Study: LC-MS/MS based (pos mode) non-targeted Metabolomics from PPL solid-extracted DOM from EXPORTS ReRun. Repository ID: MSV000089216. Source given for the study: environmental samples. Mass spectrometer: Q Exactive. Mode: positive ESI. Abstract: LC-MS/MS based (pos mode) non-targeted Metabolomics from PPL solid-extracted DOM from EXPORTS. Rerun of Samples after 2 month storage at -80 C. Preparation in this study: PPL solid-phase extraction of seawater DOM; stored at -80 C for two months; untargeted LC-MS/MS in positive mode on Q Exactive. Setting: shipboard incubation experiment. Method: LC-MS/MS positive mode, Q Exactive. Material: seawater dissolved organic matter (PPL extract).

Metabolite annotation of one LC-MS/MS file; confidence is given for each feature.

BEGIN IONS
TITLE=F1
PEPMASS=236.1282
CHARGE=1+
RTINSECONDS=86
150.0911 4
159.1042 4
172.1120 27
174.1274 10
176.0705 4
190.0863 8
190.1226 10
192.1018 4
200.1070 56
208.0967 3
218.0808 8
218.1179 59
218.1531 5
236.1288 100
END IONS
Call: Ion C13H18NO3+, likely [M+H]+ of C13H17NO3; structure open.
Peak formulas, by exact mass: 236.1288 C13H18NO3+ (precursor); 218.1179 C13H16NO2+; 208.0967 C11H14NO3+; 200.1070 C13H14NO+; 192.1018 C11H14NO2+; 190.1226 C12H16NO+; 190.0863 C11H12NO2+; 176.0705 C10H10NO2+; 174.1274 C12H16N+; 172.1120 C12H14N+; 150.0911 C9H12NO+
Possible structures for C13H17NO3 [M+H]+ (probability): Virosine B, O=C1C=C2CC3C(O)CC2(O1)C1CCCCN31, p=0.08; O=C1C=C2CC(O)C3CC2(O1)C1CCCCN31, p=0.04; other, p=0.88

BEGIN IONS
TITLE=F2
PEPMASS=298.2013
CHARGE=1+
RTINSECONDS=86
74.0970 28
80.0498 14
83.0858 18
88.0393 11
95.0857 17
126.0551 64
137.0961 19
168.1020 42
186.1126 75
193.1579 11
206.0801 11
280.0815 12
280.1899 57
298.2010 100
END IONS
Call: Ion formula C16H28NO4+; adduct and structure open.
Peak formulas, by exact mass: 298.2010 C16H28NO4+ (precursor); 186.1126 C9H16NO3+; 168.1020 C9H14NO2+; 137.0961 C9H13O+; 126.0551 C6H8NO2+; 95.0857 C7H11+; 88.0393 C3H6NO2+; 83.0858 C6H11+; 80.0498 C5H6N+; 74.0970 C4H12N+

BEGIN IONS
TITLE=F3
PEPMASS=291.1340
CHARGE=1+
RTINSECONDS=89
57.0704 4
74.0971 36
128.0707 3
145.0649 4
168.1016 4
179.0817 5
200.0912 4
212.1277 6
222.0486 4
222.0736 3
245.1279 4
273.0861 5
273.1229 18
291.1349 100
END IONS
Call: Ion formula C15H19N2O4+; adduct and structure open.
Peak formulas, by exact mass: 291.1349 C15H19N2O4+ (precursor); 179.0817 C9H11N2O2+; 168.1016 C9H14NO2+; 145.0649 C10H9O+; 128.0707 C6H10NO2+; 74.0971 C4H12N+; 57.0704 C4H9+

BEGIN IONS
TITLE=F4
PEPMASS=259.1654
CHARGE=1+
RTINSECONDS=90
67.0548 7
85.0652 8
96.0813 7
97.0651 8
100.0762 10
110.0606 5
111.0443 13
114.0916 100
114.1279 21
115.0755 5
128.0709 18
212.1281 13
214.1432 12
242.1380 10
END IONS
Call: Ion formula C12H23N2O4+; adduct and structure open.
Peak formulas, by exact mass: 212.1281 C11H18NO3+; 128.0709 C6H10NO2+; 115.0755 C6H11O2+; 114.1279 C7H16N+; 114.0916 C6H12NO+; 111.0443 C6H7O2+; 110.0606 C6H8NO+; 100.0762 C5H10NO+; 97.0651 C6H9O+; 96.0813 C6H10N+; 85.0652 C5H9O+; 67.0548 C5H7+

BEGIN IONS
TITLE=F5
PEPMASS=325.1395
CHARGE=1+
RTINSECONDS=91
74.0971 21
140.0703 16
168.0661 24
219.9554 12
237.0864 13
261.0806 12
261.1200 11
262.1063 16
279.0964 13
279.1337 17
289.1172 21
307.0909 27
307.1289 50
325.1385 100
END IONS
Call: Ion formula C15H21N2O6+; adduct and structure open.
Peak formulas, by exact mass: 325.1385 C15H21N2O6+ (precursor); 307.1289 C15H19N2O5+; 168.0661 C8H10NO3+; 140.0703 C7H10NO2+; 74.0971 C4H12N+
